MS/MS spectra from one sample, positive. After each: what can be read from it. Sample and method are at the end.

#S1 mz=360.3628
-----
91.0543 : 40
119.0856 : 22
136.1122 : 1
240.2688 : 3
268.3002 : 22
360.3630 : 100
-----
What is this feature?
Cetalkonium, CCCCCCCCCCCCCCCC[N+](C)(C)Cc1ccccc1 or a close isomer (C25H46N, [M]+). Confidence 0.96. Retention time: 12.0 min.
Structure candidates for C25H46N [M]+, most likely first: Cetalkonium, CCCCCCCCCCCCCCCC[N+](C)(C)Cc1ccccc1 0.96; none of these 0.04
Peaks: 91.0543 = C7H7+; 119.0856 = C9H11+; 240.2688 = C16H34N+; 268.3002 = C18H38N+; 360.3630 = C25H46N+ precursor

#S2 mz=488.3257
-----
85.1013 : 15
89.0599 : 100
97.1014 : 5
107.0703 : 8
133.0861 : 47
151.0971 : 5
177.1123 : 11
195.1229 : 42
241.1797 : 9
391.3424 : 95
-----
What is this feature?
Likely formula C22H46O8S ([M+NH4]+, ion C22H50NO8S+). Confidence 0.98. Retention time: 12.1 min.
Structure candidates for C22H46O8S [M+NH4]+, most likely first: CCCCCCCCCCCCCCOCCOCCOCCOCCOS(=O)(=O)O 0.58; none of these 0.42
Peaks: 85.1013 = C6H13+; 89.0599 = C4H9O2+; 97.1014 = C7H13+; 107.0703 = C4H11O3+; 133.0861 = C6H13O3+; 151.0971 = C6H15O4+; 177.1123 = C8H17O4+; 195.1229 = C8H19O5+; 241.1797 = C14H25O3+; 391.3424 = C22H47O5+

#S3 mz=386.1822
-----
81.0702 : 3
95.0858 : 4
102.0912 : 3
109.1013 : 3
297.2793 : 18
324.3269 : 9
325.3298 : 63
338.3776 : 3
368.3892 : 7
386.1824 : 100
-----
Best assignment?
No confident match or formula. Retention time: 12.1 min.

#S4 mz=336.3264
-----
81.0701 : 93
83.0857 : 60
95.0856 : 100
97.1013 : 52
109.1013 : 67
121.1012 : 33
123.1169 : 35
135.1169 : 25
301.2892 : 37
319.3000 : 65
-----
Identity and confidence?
Likely formula C22H41NO ([M+H]+, ion C22H42NO+). Confidence 0.95. Retention time: 12.1 min.
Peaks: 81.0701 = C6H9+; 83.0857 = C6H11+; 95.0856 = C7H11+; 97.1013 = C7H13+; 109.1013 = C8H13+; 123.1169 = C9H15+; 135.1169 = C10H15+; 301.2892 = C22H37+; 319.3000 = C22H39O+

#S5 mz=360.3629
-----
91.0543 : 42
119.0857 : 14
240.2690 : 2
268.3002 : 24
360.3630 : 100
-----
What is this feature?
Composition C25H46N+; not identified further. Confidence 1.00. Retention time: 12.1 min.
Peaks: 91.0543 = C7H7+; 119.0857 = C9H11+; 240.2690 = C16H34N+; 268.3002 = C18H38N+; 360.3630 = C25H46N+ precursor

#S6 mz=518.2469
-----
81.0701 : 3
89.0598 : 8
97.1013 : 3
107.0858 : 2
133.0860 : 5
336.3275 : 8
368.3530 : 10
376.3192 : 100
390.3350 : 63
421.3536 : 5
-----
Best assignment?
Unassigned. Retention time: 12.1 min.

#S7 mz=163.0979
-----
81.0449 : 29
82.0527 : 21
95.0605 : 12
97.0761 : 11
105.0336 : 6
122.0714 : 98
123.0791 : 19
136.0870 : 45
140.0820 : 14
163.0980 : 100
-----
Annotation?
Composition C8H11N4+; not identified further. Confidence 1.00. Retention time: 12.2 min.
Peaks: 81.0449 = C4H5N2+; 95.0605 = C5H7N2+; 97.0761 = C5H9N2+; 122.0714 = C6H8N3+; 123.0791 = C6H9N3+•; 136.0870 = C7H10N3+; 163.0980 = C8H11N4+ precursor

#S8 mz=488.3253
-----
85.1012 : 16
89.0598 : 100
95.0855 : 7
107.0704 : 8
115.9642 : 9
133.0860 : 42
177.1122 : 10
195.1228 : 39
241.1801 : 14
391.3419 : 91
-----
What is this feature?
Likely formula C22H46O8S ([M+NH4]+, ion C22H50NO8S+). Confidence 0.96. Retention time: 12.2 min.
Structure candidates for C22H46O8S [M+NH4]+, most likely first: CCCCCCCCCCCCCCOCCOCCOCCOCCOS(=O)(=O)O 0.57; none of these 0.43
Peaks: 85.1012 = C6H13+; 89.0598 = C4H9O2+; 95.0855 = C7H11+; 107.0704 = C4H11O3+; 133.0860 = C6H13O3+; 177.1122 = C8H17O4+; 195.1228 = C8H19O5+; 241.1801 = C14H25O3+; 391.3419 = C22H47O5+

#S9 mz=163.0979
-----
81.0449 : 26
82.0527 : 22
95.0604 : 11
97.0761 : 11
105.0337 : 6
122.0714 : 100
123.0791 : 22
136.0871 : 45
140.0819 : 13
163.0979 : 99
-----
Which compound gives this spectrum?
Composition C8H11N4+; not identified further. Confidence 1.00. Retention time: 12.3 min.
Peaks: 81.0449 = C4H5N2+; 95.0604 = C5H7N2+; 97.0761 = C5H9N2+; 122.0714 = C6H8N3+; 123.0791 = C6H9N3+•; 136.0871 = C7H10N3+; 163.0979 = C8H11N4+ precursor

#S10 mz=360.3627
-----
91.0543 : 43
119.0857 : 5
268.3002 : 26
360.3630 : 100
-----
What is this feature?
Cetalkonium, CCCCCCCCCCCCCCCC[N+](C)(C)Cc1ccccc1 or a close isomer (C25H46N, [M]+). Class: Benzene and substituted derivatives. Confidence 0.97. Retention time: 12.3 min.
Structure candidates for C25H46N [M]+, most likely first: Cetalkonium, CCCCCCCCCCCCCCCC[N+](C)(C)Cc1ccccc1 0.97; none of these 0.03
Peaks: 91.0543 = C7H7+; 119.0857 = C9H11+; 268.3002 = C18H38N+; 360.3630 = C25H46N+ precursor

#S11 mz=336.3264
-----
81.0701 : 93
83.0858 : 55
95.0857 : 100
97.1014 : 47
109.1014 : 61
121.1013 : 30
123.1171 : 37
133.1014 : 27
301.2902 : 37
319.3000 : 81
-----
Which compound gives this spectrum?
Likely formula C22H41NO ([M+H]+, ion C22H42NO+). Confidence 0.95. Retention time: 12.4 min.
Peaks: 81.0701 = C6H9+; 83.0858 = C6H11+; 95.0857 = C7H11+; 97.1014 = C7H13+; 109.1014 = C8H13+; 123.1171 = C9H15+; 133.1014 = C10H13+; 301.2902 = C22H37+; 319.3000 = C22H39O+

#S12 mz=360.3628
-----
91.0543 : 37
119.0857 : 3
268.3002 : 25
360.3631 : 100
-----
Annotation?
Cetalkonium, CCCCCCCCCCCCCCCC[N+](C)(C)Cc1ccccc1 or a close isomer (C25H46N, [M]+). Class: Benzene and substituted derivatives. Confidence 0.97. Retention time: 12.4 min.
Structure candidates for C25H46N [M]+, most likely first: Cetalkonium, CCCCCCCCCCCCCCCC[N+](C)(C)Cc1ccccc1 0.97; none of these 0.03
Peaks: 91.0543 = C7H7+; 119.0857 = C9H11+; 268.3002 = C18H38N+; 360.3631 = C25H46N+ precursor

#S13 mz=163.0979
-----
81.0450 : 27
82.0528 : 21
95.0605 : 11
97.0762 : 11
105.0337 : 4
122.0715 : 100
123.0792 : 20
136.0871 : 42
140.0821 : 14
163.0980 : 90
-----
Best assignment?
Composition C8H11N4+; not identified further. Confidence 1.00. Retention time: 12.5 min.
Peaks: 81.0450 = C4H5N2+; 95.0605 = C5H7N2+; 97.0762 = C5H9N2+; 122.0715 = C6H8N3+; 123.0792 = C6H9N3+•; 136.0871 = C7H10N3+; 163.0980 = C8H11N4+ precursor

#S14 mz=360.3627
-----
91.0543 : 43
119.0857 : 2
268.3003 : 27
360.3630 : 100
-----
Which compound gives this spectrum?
Cetalkonium, CCCCCCCCCCCCCCCC[N+](C)(C)Cc1ccccc1 or a close isomer (C25H46N, [M]+). Confidence 0.97. Retention time: 12.5 min.
Structure candidates for C25H46N [M]+, most likely first: Cetalkonium, CCCCCCCCCCCCCCCC[N+](C)(C)Cc1ccccc1 0.97; none of these 0.03
Peaks: 91.0543 = C7H7+; 119.0857 = C9H11+; 268.3003 = C18H38N+; 360.3630 = C25H46N+ precursor

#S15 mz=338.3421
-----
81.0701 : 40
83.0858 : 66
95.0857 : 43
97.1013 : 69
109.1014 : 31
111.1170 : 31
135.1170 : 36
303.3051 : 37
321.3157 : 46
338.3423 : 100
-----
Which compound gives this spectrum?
Composition C22H44NO+; not identified further. May be an in-source fragment. Confidence 1.00. Retention time: 12.5 min.
Peaks: 81.0701 = C6H9+; 83.0858 = C6H11+; 95.0857 = C7H11+; 97.1013 = C7H13+; 109.1014 = C8H13+; 111.1170 = C8H15+; 135.1170 = C10H15+; 303.3051 = C22H39+; 321.3157 = C22H41O+; 338.3423 = C22H44NO+ precursor

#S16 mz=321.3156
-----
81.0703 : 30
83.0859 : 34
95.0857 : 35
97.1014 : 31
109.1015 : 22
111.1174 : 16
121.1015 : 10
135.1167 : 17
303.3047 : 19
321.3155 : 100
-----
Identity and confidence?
Composition C22H41O+; not identified further. May be an in-source fragment. Confidence 1.00. Retention time: 12.6 min.
Peaks: 81.0703 = C6H9+; 83.0859 = C6H11+; 95.0857 = C7H11+; 97.1014 = C7H13+; 109.1015 = C8H13+; 111.1174 = C8H15+; 135.1167 = C10H15+; 303.3047 = C22H39+; 321.3155 = C22H41O+ precursor

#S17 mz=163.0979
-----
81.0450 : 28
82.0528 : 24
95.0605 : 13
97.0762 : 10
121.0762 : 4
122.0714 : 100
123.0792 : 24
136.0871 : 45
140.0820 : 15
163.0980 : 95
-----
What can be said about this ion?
Composition C8H11N4+; not identified further. Confidence 1.00. Retention time: 12.6 min.
Peaks: 81.0450 = C4H5N2+; 95.0605 = C5H7N2+; 97.0762 = C5H9N2+; 121.0762 = C7H9N2+; 122.0714 = C6H8N3+; 123.0792 = C6H9N3+•; 136.0871 = C7H10N3+; 163.0980 = C8H11N4+ precursor

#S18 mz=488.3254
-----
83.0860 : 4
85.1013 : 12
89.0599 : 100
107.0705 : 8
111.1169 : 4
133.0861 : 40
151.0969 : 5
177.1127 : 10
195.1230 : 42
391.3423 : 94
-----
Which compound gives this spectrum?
Likely formula C22H46O8S ([M+NH4]+, ion C22H50NO8S+). Confidence 0.98. Retention time: 12.6 min.
Structure candidates for C22H46O8S [M+NH4]+, most likely first: CCCCCCCCCCCCCCOCCOCCOCCOCCOS(=O)(=O)O 0.58; none of these 0.42
Peaks: 85.1013 = C6H13+; 89.0599 = C4H9O2+; 107.0705 = C4H11O3+; 133.0861 = C6H13O3+; 151.0969 = C6H15O4+; 177.1127 = C8H17O4+; 195.1230 = C8H19O5+; 391.3423 = C22H47O5+

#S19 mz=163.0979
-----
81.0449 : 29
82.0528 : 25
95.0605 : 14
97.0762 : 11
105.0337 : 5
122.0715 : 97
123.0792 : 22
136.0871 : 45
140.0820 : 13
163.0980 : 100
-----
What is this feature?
Composition C8H11N4+; not identified further. Confidence 1.00. Retention time: 12.7 min.
Peaks: 81.0449 = C4H5N2+; 95.0605 = C5H7N2+; 97.0762 = C5H9N2+; 122.0715 = C6H8N3+; 123.0792 = C6H9N3+•; 136.0871 = C7H10N3+; 163.0980 = C8H11N4+ precursor

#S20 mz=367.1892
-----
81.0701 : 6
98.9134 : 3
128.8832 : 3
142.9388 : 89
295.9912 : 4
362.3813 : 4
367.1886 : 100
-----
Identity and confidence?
Unassigned. Retention time: 12.7 min.

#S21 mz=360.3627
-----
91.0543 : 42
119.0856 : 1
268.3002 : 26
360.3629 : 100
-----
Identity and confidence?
Cetalkonium, CCCCCCCCCCCCCCCC[N+](C)(C)Cc1ccccc1 or a close isomer (C25H46N, [M]+). Confidence 0.97. Retention time: 12.7 min.
Structure candidates for C25H46N [M]+, most likely first: Cetalkonium, CCCCCCCCCCCCCCCC[N+](C)(C)Cc1ccccc1 0.97; none of these 0.03
Peaks: 91.0543 = C7H7+; 268.3002 = C18H38N+; 360.3629 = C25H46N+ precursor

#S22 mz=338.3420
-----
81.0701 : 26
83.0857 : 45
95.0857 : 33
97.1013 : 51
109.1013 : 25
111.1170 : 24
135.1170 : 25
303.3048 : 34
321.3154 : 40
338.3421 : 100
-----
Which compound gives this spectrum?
Likely formula C22H43NO ([M+H]+, ion C22H44NO+). Class: Fatty Acyls. Confidence 0.96. Retention time: 12.7 min.
Peaks: 81.0701 = C6H9+; 83.0857 = C6H11+; 95.0857 = C7H11+; 97.1013 = C7H13+; 109.1013 = C8H13+; 111.1170 = C8H15+; 135.1170 = C10H15+; 303.3048 = C22H39+; 321.3154 = C22H41O+; 338.3421 = C22H44NO+ precursor

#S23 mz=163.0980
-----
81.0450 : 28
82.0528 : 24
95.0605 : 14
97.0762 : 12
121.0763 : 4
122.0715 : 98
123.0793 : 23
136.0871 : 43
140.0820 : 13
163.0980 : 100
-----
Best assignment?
Composition C8H11N4+; not identified further. Confidence 1.00. Retention time: 12.8 min.
Peaks: 81.0450 = C4H5N2+; 95.0605 = C5H7N2+; 97.0762 = C5H9N2+; 121.0763 = C7H9N2+; 122.0715 = C6H8N3+; 123.0793 = C6H9N3+•; 136.0871 = C7H10N3+; 163.0980 = C8H11N4+ precursor

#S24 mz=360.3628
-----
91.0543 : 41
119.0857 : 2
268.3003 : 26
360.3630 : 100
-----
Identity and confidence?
Cetalkonium, CCCCCCCCCCCCCCCC[N+](C)(C)Cc1ccccc1 or a close isomer (C25H46N, [M]+). Confidence 0.97. Retention time: 12.8 min.
Structure candidates for C25H46N [M]+, most likely first: Cetalkonium, CCCCCCCCCCCCCCCC[N+](C)(C)Cc1ccccc1 0.97; none of these 0.03
Peaks: 91.0543 = C7H7+; 268.3003 = C18H38N+; 360.3630 = C25H46N+ precursor

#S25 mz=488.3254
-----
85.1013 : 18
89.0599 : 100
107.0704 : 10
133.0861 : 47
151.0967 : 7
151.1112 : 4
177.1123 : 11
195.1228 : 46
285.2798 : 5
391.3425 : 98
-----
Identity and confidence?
Likely formula C22H46O8S ([M+NH4]+, ion C22H50NO8S+). Class: Organic sulfuric acids and derivatives. Confidence 0.98. Retention time: 12.8 min.
Structure candidates for C22H46O8S [M+NH4]+, most likely first: CCCCCCCCCCCCCCOCCOCCOCCOCCOS(=O)(=O)O 0.58; none of these 0.42
Peaks: 85.1013 = C6H13+; 89.0599 = C4H9O2+; 107.0704 = C4H11O3+; 133.0861 = C6H13O3+; 151.0967 = C6H15O4+; 151.1112 = C10H15O+; 177.1123 = C8H17O4+; 195.1228 = C8H19O5+; 285.2798 = C18H37O2+; 391.3425 = C22H47O5+

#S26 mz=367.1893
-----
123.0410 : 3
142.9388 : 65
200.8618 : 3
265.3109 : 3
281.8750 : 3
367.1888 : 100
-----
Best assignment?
No confident match or formula. Retention time: 12.8 min.

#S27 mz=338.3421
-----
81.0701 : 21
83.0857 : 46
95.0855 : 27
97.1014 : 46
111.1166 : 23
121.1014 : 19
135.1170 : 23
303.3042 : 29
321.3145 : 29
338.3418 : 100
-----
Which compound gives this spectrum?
Likely formula C22H43NO ([M+H]+, ion C22H44NO+). Class: Fatty Acyls. Confidence 0.94. Retention time: 12.9 min.
Peaks: 81.0701 = C6H9+; 83.0857 = C6H11+; 95.0855 = C7H11+; 97.1014 = C7H13+; 111.1166 = C8H15+; 135.1170 = C10H15+; 303.3042 = C22H39+; 321.3145 = C22H41O+; 338.3418 = C22H44NO+ precursor

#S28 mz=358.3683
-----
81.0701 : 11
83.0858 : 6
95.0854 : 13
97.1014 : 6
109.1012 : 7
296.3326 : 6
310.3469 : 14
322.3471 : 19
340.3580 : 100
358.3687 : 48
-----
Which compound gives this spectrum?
Likely formula C22H47NO2 ([M+H]+, ion C22H48NO2+). Confidence 0.98. Retention time: 12.9 min.
Peaks: 81.0701 = C6H9+; 83.0858 = C6H11+; 95.0854 = C7H11+; 97.1014 = C7H13+; 109.1012 = C8H13+; 310.3469 = C21H44N+; 322.3471 = C22H44N+; 340.3580 = C22H46NO+; 358.3687 = C22H48NO2+ precursor

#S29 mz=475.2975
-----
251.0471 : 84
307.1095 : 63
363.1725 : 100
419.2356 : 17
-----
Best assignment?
Likely formula C28H43O4P ([M+H]+, ion C28H44O4P+). Confidence 0.99. Retention time: 12.9 min.
Structure candidates for C28H43O4P [M+H]+, most likely first: bis(2,4-ditert-butylphenyl) hydrogen phosphate, CC(C)(C)c1ccc(OP(=O)(O)Oc2ccc(C(C)(C)C)cc2C(C)(C)C)c(C(C)(C)C)c1 0.41; none of these 0.59
Peaks: 251.0471 = C12H12O4P+; 307.1095 = C16H20O4P+; 363.1725 = C20H28O4P+; 419.2356 = C24H36O4P+

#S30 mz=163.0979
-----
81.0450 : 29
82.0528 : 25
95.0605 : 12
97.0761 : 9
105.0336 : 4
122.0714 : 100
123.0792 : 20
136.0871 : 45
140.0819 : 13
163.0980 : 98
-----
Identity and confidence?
Composition C8H11N4+; not identified further. Confidence 1.00. Retention time: 12.9 min.
Peaks: 81.0450 = C4H5N2+; 95.0605 = C5H7N2+; 97.0761 = C5H9N2+; 122.0714 = C6H8N3+; 123.0792 = C6H9N3+•; 136.0871 = C7H10N3+; 163.0980 = C8H11N4+ precursor

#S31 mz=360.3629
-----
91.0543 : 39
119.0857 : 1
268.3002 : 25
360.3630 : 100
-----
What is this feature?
Cetalkonium, CCCCCCCCCCCCCCCC[N+](C)(C)Cc1ccccc1 or a close isomer (C25H46N, [M]+). Class: Benzene and substituted derivatives. Confidence 0.97. Retention time: 12.9 min.
Structure candidates for C25H46N [M]+, most likely first: Cetalkonium, CCCCCCCCCCCCCCCC[N+](C)(C)Cc1ccccc1 0.97; none of these 0.03
Peaks: 91.0543 = C7H7+; 268.3002 = C18H38N+; 360.3630 = C25H46N+ precursor

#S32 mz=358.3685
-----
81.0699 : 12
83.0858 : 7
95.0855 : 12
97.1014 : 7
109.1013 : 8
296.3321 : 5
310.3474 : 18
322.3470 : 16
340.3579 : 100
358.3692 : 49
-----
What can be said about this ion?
Likely formula C22H47NO2 ([M+H]+, ion C22H48NO2+). Confidence 0.99. Retention time: 13.0 min.
Peaks: 81.0699 = C6H9+; 83.0858 = C6H11+; 95.0855 = C7H11+; 97.1014 = C7H13+; 109.1013 = C8H13+; 296.3321 = C20H42N+; 310.3474 = C21H44N+; 322.3470 = C22H44N+; 340.3579 = C22H46NO+; 358.3692 = C22H48NO2+ precursor

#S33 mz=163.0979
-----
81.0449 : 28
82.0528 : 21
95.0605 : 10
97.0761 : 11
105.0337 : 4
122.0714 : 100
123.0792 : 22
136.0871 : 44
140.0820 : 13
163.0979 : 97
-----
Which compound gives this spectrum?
Composition C8H11N4+; not identified further. Confidence 1.00. Retention time: 13.0 min.
Peaks: 81.0449 = C4H5N2+; 95.0605 = C5H7N2+; 97.0761 = C5H9N2+; 122.0714 = C6H8N3+; 123.0792 = C6H9N3+•; 136.0871 = C7H10N3+; 163.0979 = C8H11N4+ precursor

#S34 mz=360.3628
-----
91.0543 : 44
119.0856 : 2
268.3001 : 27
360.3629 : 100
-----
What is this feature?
Cetalkonium, CCCCCCCCCCCCCCCC[N+](C)(C)Cc1ccccc1 or a close isomer (C25H46N, [M]+). Confidence 0.97. Retention time: 13.0 min.
Structure candidates for C25H46N [M]+, most likely first: Cetalkonium, CCCCCCCCCCCCCCCC[N+](C)(C)Cc1ccccc1 0.97; none of these 0.03
Peaks: 91.0543 = C7H7+; 119.0856 = C9H11+; 268.3001 = C18H38N+; 360.3629 = C25H46N+ precursor

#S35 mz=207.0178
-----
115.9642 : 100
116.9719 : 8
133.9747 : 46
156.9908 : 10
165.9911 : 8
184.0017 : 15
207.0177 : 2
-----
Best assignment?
Not annotated. Retention time: 13.1 min.

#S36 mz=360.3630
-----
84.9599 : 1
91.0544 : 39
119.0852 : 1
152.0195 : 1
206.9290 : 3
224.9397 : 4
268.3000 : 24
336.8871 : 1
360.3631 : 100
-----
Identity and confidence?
Cetalkonium, CCCCCCCCCCCCCCCC[N+](C)(C)Cc1ccccc1 or a close isomer (C25H46N, [M]+). Confidence 0.96. Retention time: 13.1 min.
Structure candidates for C25H46N [M]+, most likely first: Cetalkonium, CCCCCCCCCCCCCCCC[N+](C)(C)Cc1ccccc1 0.96; none of these 0.04
Peaks: 91.0544 = C7H7+; 268.3000 = C18H38N+; 360.3631 = C25H46N+ precursor

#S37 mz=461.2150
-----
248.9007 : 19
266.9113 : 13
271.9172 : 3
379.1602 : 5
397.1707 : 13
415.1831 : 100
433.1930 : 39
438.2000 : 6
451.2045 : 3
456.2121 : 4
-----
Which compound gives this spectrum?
No annotation. Retention time: 13.1 min.

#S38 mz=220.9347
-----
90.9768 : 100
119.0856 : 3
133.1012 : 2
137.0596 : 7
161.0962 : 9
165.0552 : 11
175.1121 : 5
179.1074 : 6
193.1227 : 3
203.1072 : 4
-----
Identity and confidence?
No confident match or formula. Retention time: 13.4 min.

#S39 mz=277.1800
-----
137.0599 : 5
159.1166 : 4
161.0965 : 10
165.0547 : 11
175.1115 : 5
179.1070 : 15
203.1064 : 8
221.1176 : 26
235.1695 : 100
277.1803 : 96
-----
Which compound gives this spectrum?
Composition C17H25O3+; not identified further. Confidence 1.00. Retention time: 15.0 min.
Structure candidates for C17H24O3 [M+H]+, most likely first: CC(=O)OC=C1C=C(C(C)(C)C)C(=O)C(C(C)(C)C)=C1 0.26; (3,6-ditert-butyl-2-formylphenyl) acetate, CC(=O)Oc1c(C(C)(C)C)ccc(C(C)(C)C)c1C=O 0.03; none of these 0.71
Peaks: 137.0599 = C8H9O2+; 159.1166 = C12H15+; 161.0965 = C11H13O+; 165.0547 = C9H9O3+; 175.1115 = C12H15O+; 179.1070 = C11H15O2+; 203.1064 = C13H15O2+; 221.1176 = C13H17O3+; 235.1695 = C15H23O2+; 277.1803 = C17H25O3+ precursor

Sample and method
Source given for the study: environmental samples
MS platform: Q Exactive
This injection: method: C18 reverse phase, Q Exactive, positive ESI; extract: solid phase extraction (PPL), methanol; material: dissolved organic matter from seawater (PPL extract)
Dataset: Lab ETNP 2017 and 2018
Repository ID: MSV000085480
